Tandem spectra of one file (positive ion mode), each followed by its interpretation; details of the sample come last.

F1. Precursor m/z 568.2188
LARGE (> 25 %): 149.0600 [C9H9O2+]
SMALL (≤ 25 %): 193.0862 [C11H13O3+], 105.0336 [C7H5O+]
Result: C30H34NO10+; most likely C30H30O10 as [M+NH4]+. No structure assigned. Confidence 0.99. tR 326 s.
Possible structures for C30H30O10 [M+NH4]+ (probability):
0.19 O=C(OCCOCCOC(=O)c1ccccc1C(=O)OCCOCCOC(=O)c1ccccc1)c1ccccc1 (in silico)
0.81 something else

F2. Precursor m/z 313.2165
LARGE (> 25 %): 313.2165 [C21H29O2+ precursor], 81.0701 [C6H9+]
SMALL (≤ 25 %): 268.2639, 93.0702 [C7H9+], 95.0860 [C7H11+], 71.0859 [C5H11+], 107.0857 [C8H11+], 159.1167 [C12H15+], 193.9000, 69.0704 [C5H9+], 109.1013 [C8H13+], 83.0857 [C6H11+], 91.1045, 121.1012 [C9H13+], 85.0654 [C5H9O+]
Result: The ion is C21H29O2+. Confidence 0.98. tR 325 s.

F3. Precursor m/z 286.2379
LARGE (> 25 %): 76.0396 [C2H6NO2+]
SMALL (≤ 25 %): 57.0704 [C4H9+], 71.0859 [C5H11+], 95.0857 [C7H11+], 85.1014 [C6H13+], 81.0702 [C6H9+], 109.1013 [C8H13+], 69.0703 [C5H9+], 211.2057
Result: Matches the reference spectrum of Gly-C14:0. Formula C16H31NO3, ion [M+H]+, structure C(CC)CCCCCCCCCCC(=O)NCC(=O)O. The spectrum does not place double bonds or branches. (Organic acids and derivatives > Carboxylic acids and derivatives). tR 329 s.

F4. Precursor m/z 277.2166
LARGE (> 25 %): 179.1433 [C12H19O+], 93.0700 [C7H9+], 71.0859 [C5H11+], 135.1170 [C10H15+], 121.1013 [C9H13+], 81.0701 [C6H9+], 107.0857 [C8H11+], 79.0545 [C6H7+], 95.0857 [C7H11+], 99.0806 [C6H11O+], 277.2170 [C18H29O2+ precursor], 67.0546 [C5H7+]
SMALL (≤ 25 %): 161.1326 [C12H17+], 149.1326 [C11H17+], 91.0543 [C7H7+], 151.1118 [C10H15O+], 133.1012 [C10H13+], 119.0855 [C9H11+], 69.0703 [C5H9+], 55.0548 [C4H7+], 109.1014 [C8H13+], 105.0700 [C8H9+], 83.0858 [C6H11+], 107.0494 [C7H7O+], 145.1017 [C11H13+], 97.0651 [C6H9O+], 95.0494 [C6H7O+], 83.0493 [C5H7O+]
Result: The ion is C18H29O2+. Confidence 1.00. tR 327 s.

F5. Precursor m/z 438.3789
LARGE (> 25 %): 89.0599, 133.0858, 71.0859 [C5H11+], 57.0704 [C4H9+]
SMALL (≤ 25 %): 239.1500 [C10H23O6+], 85.1012 [C6H13+], 421.3525 [C23H49O6+], 416.1692, 370.7357, 223.8824, 221.2364, 263.0240, 53.9798
Result: C23H52NO6+; most likely C23H48O6 as [M+NH4]+. No structure assigned. Likely class: Organooxygen compounds. Confidence 0.96. tR 330 s.
Possible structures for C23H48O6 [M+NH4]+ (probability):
0.30 2-[2-[2-[2-(2-tridecoxyethoxy)ethoxy]ethoxy]ethoxy]ethanol, CCCCCCCCCCCCCOCCOCCOCCOCCOCCO
0.70 something else

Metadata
Organism: Homo sapiens
Mass spectrometer: Q Exactive
Material: skin swab
Study: Pharm vs Control Skin study
Keywords: Skin, Metabolomics, Drugs
Accession: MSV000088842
